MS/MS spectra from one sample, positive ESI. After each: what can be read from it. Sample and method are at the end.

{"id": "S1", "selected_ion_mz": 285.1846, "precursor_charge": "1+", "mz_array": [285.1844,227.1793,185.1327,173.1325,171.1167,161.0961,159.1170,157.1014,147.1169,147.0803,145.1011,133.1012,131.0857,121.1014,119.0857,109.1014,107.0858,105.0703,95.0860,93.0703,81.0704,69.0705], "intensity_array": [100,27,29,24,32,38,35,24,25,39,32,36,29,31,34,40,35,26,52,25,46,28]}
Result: The ion is C19H25O2+. Possibly formed in the source. Confidence 1.00. Eluted at 10.1 min.
Peaks: 69.0705: C5H9+; 81.0704: C6H9+; 93.0703: C7H9+ (C12H16O2 lost); 95.0860: C7H11+ (C12H14O2 lost); 105.0703: C8H9+ (C11H16O2 lost); 107.0858: C8H11+ (C11H14O2 lost); 109.1014: C8H13+ (C11H12O2 lost); 119.0857: C9H11+ (C10H14O2 lost); 147.0803: C10H11O+ (C9H14O lost); 157.1014: C12H13+ (C7H12O2 lost); 161.0961: C11H13O+ (C8H12O lost); 171.1167: C13H15+ (C6H10O2 lost); 173.1325: C13H17+ (C6H8O2 lost); 185.1327: C14H17+ (C5H8O2 lost); 227.1793: C17H23+ (C2H2O2 lost); 285.1844: C19H25O2+ precursor

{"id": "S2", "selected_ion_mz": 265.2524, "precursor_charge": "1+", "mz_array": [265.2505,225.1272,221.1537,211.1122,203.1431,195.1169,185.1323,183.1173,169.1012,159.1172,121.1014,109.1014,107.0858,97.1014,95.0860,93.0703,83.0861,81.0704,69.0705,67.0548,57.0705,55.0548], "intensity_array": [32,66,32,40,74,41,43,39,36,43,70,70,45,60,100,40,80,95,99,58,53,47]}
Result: The ion is C18H33O+. Confidence 1.00. Eluted at 10.1 min.
Peaks: 55.0548: C4H7+; 57.0705: C4H9+; 67.0548: C5H7+ (C13H26O lost); 69.0705: C5H9+ (C13H24O lost); 81.0704: C6H9+ (C12H24O lost); 83.0861: C6H11+ (C12H22O lost); 93.0703: C7H9+ (C11H24O lost); 95.0860: C7H11+ (C11H22O lost); 97.1014: C7H13+ (C11H20O lost); 107.0858: C8H11+ (C10H22O lost); 109.1014: C8H13+ (C10H20O lost); 265.2505: C18H33O+ precursor

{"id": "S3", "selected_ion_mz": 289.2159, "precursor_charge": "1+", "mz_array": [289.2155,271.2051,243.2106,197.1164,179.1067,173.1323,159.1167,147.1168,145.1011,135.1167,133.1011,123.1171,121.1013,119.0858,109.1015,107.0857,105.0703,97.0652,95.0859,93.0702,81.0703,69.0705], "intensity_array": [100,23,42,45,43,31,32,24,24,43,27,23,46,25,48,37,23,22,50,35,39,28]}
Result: The ion is C19H29O2+. Confidence 1.00. Eluted at 10.2 min.
Peaks: 69.0705: C5H9+; 81.0703: C6H9+; 93.0702: C7H9+ (C12H20O2 lost); 95.0859: C7H11+ (C12H18O2 lost); 97.0652: C6H9O+ (C13H20O lost); 105.0703: C8H9+ (C11H20O2 lost); 107.0857: C8H11+ (C11H18O2 lost); 109.1015: C8H13+ (C11H16O2 lost); 119.0858: C9H11+ (C10H18O2 lost); 123.1171: C9H15+ (C10H14O2 lost); 135.1167: C10H15+ (C9H14O2 lost); 173.1323: C13H17+ (C6H12O2 lost); 179.1067: C11H15O2+ (C8H14 lost); 243.2106: C18H27+ (CH2O2 lost); 271.2051: C19H27O+ (H2O lost); 289.2155: C19H29O2+ precursor

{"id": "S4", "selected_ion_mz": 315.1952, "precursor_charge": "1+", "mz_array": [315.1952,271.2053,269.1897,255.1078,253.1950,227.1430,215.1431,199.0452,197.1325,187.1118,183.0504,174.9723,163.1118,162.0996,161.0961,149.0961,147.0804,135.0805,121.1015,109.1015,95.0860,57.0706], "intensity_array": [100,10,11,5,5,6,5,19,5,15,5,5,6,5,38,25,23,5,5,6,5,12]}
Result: The ion is C20H27O3+. Confidence 1.00. Eluted at 10.2 min.
Peaks: 57.0706: C4H9+; 95.0860: C7H11+; 109.1015: C8H13+; 135.0805: C9H11O+ (C11H16O2 lost); 147.0804: C10H11O+ (C10H16O2 lost); 149.0961: C10H13O+ (C10H14O2 lost); 161.0961: C11H13O+ (C9H14O2 lost); 163.1118: C11H15O+ (C9H12O2 lost); 187.1118: C13H15O+ (C7H12O2 lost); 197.1325: C15H17+ (C5H10O3 lost); 215.1431: C15H19O+ (C5H8O2 lost); 227.1430: C16H19O+ (C4H8O2 lost); 253.1950: C19H25+ (CH2O3 lost); 269.1897: C19H25O+ (CH2O2 lost); 271.2053: C19H27O+ (CO2 lost); 315.1952: C20H27O3+ precursor

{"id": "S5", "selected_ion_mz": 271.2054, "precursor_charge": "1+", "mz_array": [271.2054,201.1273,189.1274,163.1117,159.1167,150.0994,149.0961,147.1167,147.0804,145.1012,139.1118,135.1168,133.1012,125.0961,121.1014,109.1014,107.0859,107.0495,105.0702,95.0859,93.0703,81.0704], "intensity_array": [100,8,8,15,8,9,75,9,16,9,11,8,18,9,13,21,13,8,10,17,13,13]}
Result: The ion is C19H27O+. Confidence 1.00. Possibly an in-source product of S3. Eluted at 10.2 min.
Peaks: 81.0704: C6H9+ (C13H18O lost); 93.0703: C7H9+ (C12H18O lost); 95.0859: C7H11+ (C12H16O lost); 105.0702: C8H9+ (C11H18O lost); 107.0495: C7H7O+ (C12H20 lost); 107.0859: C8H11+ (C11H16O lost); 109.1014: C8H13+ (C11H14O lost); 125.0961: C8H13O+ (C11H14 lost); 135.1168: C10H15+ (C9H12O lost); 139.1118: C9H15O+ (C10H12 lost); 147.0804: C10H11O+ (C9H16 lost); 149.0961: C10H13O+ (C9H14 lost); 163.1117: C11H15O+ (C8H12 lost); 189.1274: C13H17O+ (C6H10 lost); 201.1273: C14H17O+ (C5H10 lost); 271.2054: C19H27O+ precursor

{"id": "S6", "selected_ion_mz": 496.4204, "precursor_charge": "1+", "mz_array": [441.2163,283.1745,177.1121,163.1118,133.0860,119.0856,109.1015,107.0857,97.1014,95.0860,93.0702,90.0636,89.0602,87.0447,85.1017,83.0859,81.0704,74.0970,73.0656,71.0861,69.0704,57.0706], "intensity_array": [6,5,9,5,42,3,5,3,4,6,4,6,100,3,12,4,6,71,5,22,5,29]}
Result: The ion is C26H58NO7+. Confidence 0.96. Eluted at 10.2 min.
Peaks: 57.0706: C4H9+; 69.0704: C5H9+; 71.0861: C5H11+; 73.0656: C4H9O+; 81.0704: C6H9+; 83.0859: C6H11+; 85.1017: C6H13+; 95.0860: C7H11+; 97.1014: C7H13+; 109.1015: C8H13+; 163.1118: C11H15O+

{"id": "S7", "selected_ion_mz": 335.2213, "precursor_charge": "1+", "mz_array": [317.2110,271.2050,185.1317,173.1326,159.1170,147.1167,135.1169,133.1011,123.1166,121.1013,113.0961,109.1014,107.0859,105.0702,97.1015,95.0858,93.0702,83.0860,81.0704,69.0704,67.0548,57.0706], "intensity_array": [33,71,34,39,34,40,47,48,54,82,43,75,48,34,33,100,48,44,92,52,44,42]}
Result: Likely formula C20H30O4 ([M+H]+, ion C20H31O4+). Confidence 0.94. Eluted at 10.2 min.
Peaks: 57.0706: C4H9+; 67.0548: C5H7+; 69.0704: C5H9+; 81.0704: C6H9+; 83.0860: C6H11+; 93.0702: C7H9+; 95.0858: C7H11+; 97.1015: C7H13+; 105.0702: C8H9+; 107.0859: C8H11+; 109.1014: C8H13+; 113.0961: C7H13O+; 123.1166: C9H15+; 135.1169: C10H15+; 173.1326: C13H17+ (C7H14O4 lost); 317.2110: C20H29O3+ (H2O lost)
Chance of each structure for C20H30O4 [M+H]+: CC1(C(=O)O)CCCC2(C)C3CCC4CC3(CCC12)CC4C(=O)O: 0.20; C=CC1(C)CC(O)C2(CCC3C(C)(C(=O)O)CCCC3(C)C2=O)C1: 0.04; Agathic acid, C=C1CCC2C(C)(C(=O)O)CCCC2(C)C1CCC(C)=CC(=O)O: 0.04; CC12CCC3C(CCC4C(C)(C(=O)O)CCCC34C)(C1)OC(=O)C2: 0.03; something else: 0.69

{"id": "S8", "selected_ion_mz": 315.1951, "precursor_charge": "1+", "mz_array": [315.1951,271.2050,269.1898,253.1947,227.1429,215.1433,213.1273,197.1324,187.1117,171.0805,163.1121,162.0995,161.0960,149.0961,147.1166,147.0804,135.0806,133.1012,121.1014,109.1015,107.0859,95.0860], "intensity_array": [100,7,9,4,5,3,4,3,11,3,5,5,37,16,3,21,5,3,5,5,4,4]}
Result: The ion is C20H27O3+. Confidence 1.00. Eluted at 10.3 min.
Peaks: 95.0860: C7H11+; 107.0859: C8H11+; 109.1015: C8H13+; 135.0806: C9H11O+ (C11H16O2 lost); 147.0804: C10H11O+ (C10H16O2 lost); 149.0961: C10H13O+ (C10H14O2 lost); 161.0960: C11H13O+ (C9H14O2 lost); 163.1121: C11H15O+ (C9H12O2 lost); 171.0805: C12H11O+ (C8H16O2 lost); 187.1117: C13H15O+ (C7H12O2 lost); 197.1324: C15H17+ (C5H10O3 lost); 213.1273: C15H17O+ (C5H10O2 lost); 215.1433: C15H19O+ (C5H8O2 lost); 227.1429: C16H19O+ (C4H8O2 lost); 253.1947: C19H25+ (CH2O3 lost); 269.1898: C19H25O+ (CH2O2 lost); 315.1951: C20H27O3+ precursor

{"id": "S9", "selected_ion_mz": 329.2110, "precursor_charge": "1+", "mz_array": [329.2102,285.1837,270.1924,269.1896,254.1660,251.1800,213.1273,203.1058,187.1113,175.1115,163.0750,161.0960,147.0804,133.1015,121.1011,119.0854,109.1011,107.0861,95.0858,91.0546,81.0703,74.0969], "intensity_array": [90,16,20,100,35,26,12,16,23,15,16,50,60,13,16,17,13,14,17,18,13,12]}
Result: The ion is C21H29O3+. Confidence 1.00. Eluted at 10.3 min.
Peaks: 81.0703: C6H9+; 91.0546: C7H7+; 95.0858: C7H11+; 107.0861: C8H11+; 109.1011: C8H13+; 119.0854: C9H11+; 147.0804: C10H11O+ (C11H18O2 lost); 161.0960: C11H13O+ (C10H16O2 lost); 163.0750: C10H11O2+ (C11H18O lost); 175.1115: C12H15O+ (C9H14O2 lost); 187.1113: C13H15O+ (C8H14O2 lost); 213.1273: C15H17O+ (C6H12O2 lost); 251.1800: C19H23+ (C2H6O3 lost); 254.1660: C18H22O+•; 269.1896: C19H25O+ (C2H4O2 lost); 329.2102: C21H29O3+ precursor

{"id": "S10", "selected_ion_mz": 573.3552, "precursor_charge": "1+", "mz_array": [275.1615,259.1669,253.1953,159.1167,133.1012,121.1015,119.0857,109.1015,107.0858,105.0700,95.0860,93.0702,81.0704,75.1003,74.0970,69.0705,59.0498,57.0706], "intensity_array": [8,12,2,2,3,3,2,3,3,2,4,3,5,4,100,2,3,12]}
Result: No confident match or formula. Eluted at 10.3 min.

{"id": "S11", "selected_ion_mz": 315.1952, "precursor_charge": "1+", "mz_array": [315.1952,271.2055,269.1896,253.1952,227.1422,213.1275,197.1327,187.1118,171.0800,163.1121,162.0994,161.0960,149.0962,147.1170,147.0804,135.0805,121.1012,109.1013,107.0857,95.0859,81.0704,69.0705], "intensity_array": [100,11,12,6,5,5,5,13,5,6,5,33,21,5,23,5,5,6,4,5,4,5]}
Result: The ion is C20H27O3+. Confidence 1.00. Eluted at 10.4 min.
Peaks: 69.0705: C5H9+; 81.0704: C6H9+; 95.0859: C7H11+; 107.0857: C8H11+; 109.1013: C8H13+; 135.0805: C9H11O+ (C11H16O2 lost); 147.0804: C10H11O+ (C10H16O2 lost); 149.0962: C10H13O+ (C10H14O2 lost); 161.0960: C11H13O+ (C9H14O2 lost); 163.1121: C11H15O+ (C9H12O2 lost); 171.0800: C12H11O+ (C8H16O2 lost); 187.1118: C13H15O+ (C7H12O2 lost); 197.1327: C15H17+ (C5H10O3 lost); 213.1275: C15H17O+ (C5H10O2 lost); 253.1952: C19H25+ (CH2O3 lost); 269.1896: C19H25O+ (CH2O2 lost); 271.2055: C19H27O+ (CO2 lost); 315.1952: C20H27O3+ precursor

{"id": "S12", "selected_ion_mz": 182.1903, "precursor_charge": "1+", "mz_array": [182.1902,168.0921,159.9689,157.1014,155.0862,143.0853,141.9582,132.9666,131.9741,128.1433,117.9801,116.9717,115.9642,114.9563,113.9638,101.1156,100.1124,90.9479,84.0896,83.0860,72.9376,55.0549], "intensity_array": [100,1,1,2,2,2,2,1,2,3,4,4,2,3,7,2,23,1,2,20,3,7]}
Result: The ion is C12H24N+. Class: Organonitrogen compounds. Confidence 1.00. Eluted at 10.5 min.
Peaks: 55.0549: C4H7+ (C8H17N lost); 83.0860: C6H11+ (C6H13N lost); 100.1124: C6H14N+ (C6H10 lost); 128.1433: C8H18N+ (C4H6 lost); 182.1902: C12H24N+ precursor

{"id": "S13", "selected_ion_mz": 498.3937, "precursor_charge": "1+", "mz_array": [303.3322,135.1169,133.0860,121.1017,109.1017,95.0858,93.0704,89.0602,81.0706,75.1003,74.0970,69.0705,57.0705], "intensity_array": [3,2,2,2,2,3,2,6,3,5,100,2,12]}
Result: The ion is C32H52NO3+. Confidence 0.99. Eluted at 10.6 min.
Peaks: 57.0705: C4H9+; 74.0970: C4H12N+

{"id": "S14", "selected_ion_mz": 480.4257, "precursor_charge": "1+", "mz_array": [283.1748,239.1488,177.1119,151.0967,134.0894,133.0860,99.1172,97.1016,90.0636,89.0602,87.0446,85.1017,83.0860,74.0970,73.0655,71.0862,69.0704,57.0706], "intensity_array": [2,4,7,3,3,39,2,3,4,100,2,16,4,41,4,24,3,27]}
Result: The ion is C26H58NO6+. Class: Organooxygen compounds. Confidence 0.98. Eluted at 10.6 min.
Peaks: 57.0706: C4H9+; 71.0862: C5H11+; 73.0655: C4H9O+; 85.1017: C6H13+; 239.1488: C10H23O6+

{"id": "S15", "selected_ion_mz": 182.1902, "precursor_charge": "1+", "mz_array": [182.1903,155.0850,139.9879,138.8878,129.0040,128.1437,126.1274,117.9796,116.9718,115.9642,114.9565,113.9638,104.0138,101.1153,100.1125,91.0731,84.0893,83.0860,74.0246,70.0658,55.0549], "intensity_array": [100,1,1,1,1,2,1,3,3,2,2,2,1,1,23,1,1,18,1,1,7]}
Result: The ion is C12H24N+. Class: Organonitrogen compounds. Confidence 1.00. Eluted at 10.7 min.
Peaks: 55.0549: C4H7+ (C8H17N lost); 83.0860: C6H11+ (C6H13N lost); 100.1125: C6H14N+ (C6H10 lost); 126.1274: C8H16N+ (C4H8 lost); 128.1437: C8H18N+ (C4H6 lost); 182.1903: C12H24N+ precursor

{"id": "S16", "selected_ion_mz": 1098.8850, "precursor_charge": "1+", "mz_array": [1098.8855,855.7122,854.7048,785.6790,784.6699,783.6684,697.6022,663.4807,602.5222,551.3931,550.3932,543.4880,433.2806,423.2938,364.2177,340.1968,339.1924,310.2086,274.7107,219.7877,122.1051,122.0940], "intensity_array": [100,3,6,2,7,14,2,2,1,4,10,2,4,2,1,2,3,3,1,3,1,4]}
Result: Not annotated. Eluted at 10.7 min.

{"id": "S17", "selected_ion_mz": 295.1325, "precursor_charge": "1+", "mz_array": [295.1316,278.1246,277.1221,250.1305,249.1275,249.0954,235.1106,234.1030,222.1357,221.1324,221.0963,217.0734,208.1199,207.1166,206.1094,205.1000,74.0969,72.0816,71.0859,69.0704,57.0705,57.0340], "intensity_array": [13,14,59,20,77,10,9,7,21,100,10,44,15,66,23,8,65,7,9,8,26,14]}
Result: Likely formula C19H18O3 ([M+H]+, ion C19H19O3+). Confidence 0.97. Eluted at 10.7 min.
Peaks: 57.0340: C3H5O+; 57.0705: C4H9+; 69.0704: C5H9+; 71.0859: C5H11+; 206.1094: C16H14+•; 207.1166: C16H15+ (C3H4O3 lost); 221.0963: C16H13O+ (C3H6O2 lost); 221.1324: C17H17+ (C2H2O3 lost); 249.1275: C18H17O+ (CH2O2 lost); 277.1221: C19H17O2+ (H2O lost); 295.1316: C19H19O3+ precursor
Chance of each structure for C19H18O3 [M+H]+: Tanshinone Iia, Cc1coc2c1C(=O)C(=O)c1c-2ccc2c1CCCC2(C)C: 0.19; something else: 0.81

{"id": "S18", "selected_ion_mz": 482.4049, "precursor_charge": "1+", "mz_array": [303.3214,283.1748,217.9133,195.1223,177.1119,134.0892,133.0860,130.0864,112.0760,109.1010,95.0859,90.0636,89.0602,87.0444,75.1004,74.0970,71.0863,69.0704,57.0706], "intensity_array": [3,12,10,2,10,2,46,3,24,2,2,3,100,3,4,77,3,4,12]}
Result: The ion is C25H56NO7+. Class: Organooxygen compounds. Confidence 0.95. Eluted at 10.8 min.
Peaks: 57.0706: C4H9+; 283.1748: C12H27O7+ (C13H29N lost)

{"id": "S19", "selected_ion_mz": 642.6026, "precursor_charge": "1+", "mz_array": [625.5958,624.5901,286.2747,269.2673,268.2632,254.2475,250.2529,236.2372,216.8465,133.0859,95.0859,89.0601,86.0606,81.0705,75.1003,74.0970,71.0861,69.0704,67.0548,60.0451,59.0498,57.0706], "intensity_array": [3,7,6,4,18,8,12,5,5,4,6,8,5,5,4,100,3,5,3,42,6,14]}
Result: Lipid Cer 39:0;O4 (C39H79NO5, [M+H]+); chains and positions are not fixed. Confidence 0.91. Eluted at 10.8 min.
Peaks: 57.0706: C4H9+; 59.0498: C3H7O+; 60.0451: C2H6NO+; 69.0704: C5H9+; 74.0970: C4H12N+; 81.0705: C6H9+; 86.0606: C4H8NO+; 95.0859: C7H11+; 236.2372: C16H30N+; 250.2529: C17H32N+; 254.2475: C16H32NO+; 268.2632: C17H34NO+; 286.2747: C17H36NO2+

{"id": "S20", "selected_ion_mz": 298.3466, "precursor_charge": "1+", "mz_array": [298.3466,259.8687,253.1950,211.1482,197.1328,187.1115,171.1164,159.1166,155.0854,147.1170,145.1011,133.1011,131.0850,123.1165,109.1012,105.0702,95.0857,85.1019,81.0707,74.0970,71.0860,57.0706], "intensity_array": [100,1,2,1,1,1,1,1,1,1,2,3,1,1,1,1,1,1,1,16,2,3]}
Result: The ion is C20H44N+. Confidence 0.96. Eluted at 10.8 min.
Peaks: 57.0706: C4H9+; 71.0860: C5H11+; 74.0970: C4H12N+; 85.1019: C6H13+; 298.3466: C20H44N+ precursor

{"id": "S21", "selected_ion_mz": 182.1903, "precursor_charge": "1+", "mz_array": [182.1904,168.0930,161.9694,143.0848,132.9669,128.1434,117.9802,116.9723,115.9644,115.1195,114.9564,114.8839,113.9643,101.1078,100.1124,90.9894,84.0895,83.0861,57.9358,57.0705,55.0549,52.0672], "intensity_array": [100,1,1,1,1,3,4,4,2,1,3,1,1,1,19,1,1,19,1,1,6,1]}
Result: The ion is C12H24N+. Class: Organonitrogen compounds. Confidence 1.00. Eluted at 10.8 min.
Peaks: 55.0549: C4H7+ (C8H17N lost); 57.0705: C4H9+ (C8H15N lost); 83.0861: C6H11+ (C6H13N lost); 100.1124: C6H14N+ (C6H10 lost); 128.1434: C8H18N+ (C4H6 lost); 182.1904: C12H24N+ precursor

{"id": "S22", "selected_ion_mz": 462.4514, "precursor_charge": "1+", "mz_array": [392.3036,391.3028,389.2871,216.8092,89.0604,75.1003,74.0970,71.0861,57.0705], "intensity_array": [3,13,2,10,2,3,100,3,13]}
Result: Unassigned. Eluted at 10.8 min.

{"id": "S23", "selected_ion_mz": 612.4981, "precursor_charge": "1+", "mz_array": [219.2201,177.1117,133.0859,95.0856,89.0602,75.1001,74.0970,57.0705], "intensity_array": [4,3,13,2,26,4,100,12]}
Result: The ion is C39H66NO4+. Confidence 0.98. Eluted at 10.9 min.
Peaks: 57.0705: C4H9+

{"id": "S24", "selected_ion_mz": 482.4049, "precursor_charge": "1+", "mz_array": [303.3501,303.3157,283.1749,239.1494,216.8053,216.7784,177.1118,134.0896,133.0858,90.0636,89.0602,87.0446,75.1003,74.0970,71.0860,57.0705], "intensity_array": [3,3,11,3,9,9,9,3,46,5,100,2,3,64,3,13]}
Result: The ion is C25H56NO7+. Confidence 0.95. Eluted at 10.9 min.
Peaks: 57.0705: C4H9+; 283.1749: C12H27O7+ (C13H29N lost)

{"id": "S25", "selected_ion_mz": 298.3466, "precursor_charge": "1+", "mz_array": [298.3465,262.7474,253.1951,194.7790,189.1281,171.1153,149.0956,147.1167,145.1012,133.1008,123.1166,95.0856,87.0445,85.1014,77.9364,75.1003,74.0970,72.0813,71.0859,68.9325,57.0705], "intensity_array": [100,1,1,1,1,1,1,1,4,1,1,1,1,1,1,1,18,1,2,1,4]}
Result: The ion is C20H44N+. Confidence 1.00. Eluted at 10.9 min.
Peaks: 57.0705: C4H9+; 71.0859: C5H11+; 72.0813: C4H10N+; 74.0970: C4H12N+; 85.1014: C6H13+; 298.3465: C20H44N+ precursor

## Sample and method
Source given for the study: environmental samples
Instrument: Q Exactive HF
Preparation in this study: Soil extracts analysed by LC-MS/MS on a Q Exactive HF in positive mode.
Material: forest soil
Setting: forest
Method: positive mode LC-MS/MS, Q Exactive HF
Project: Tuebingen Forest Soil Meta-Metabolome
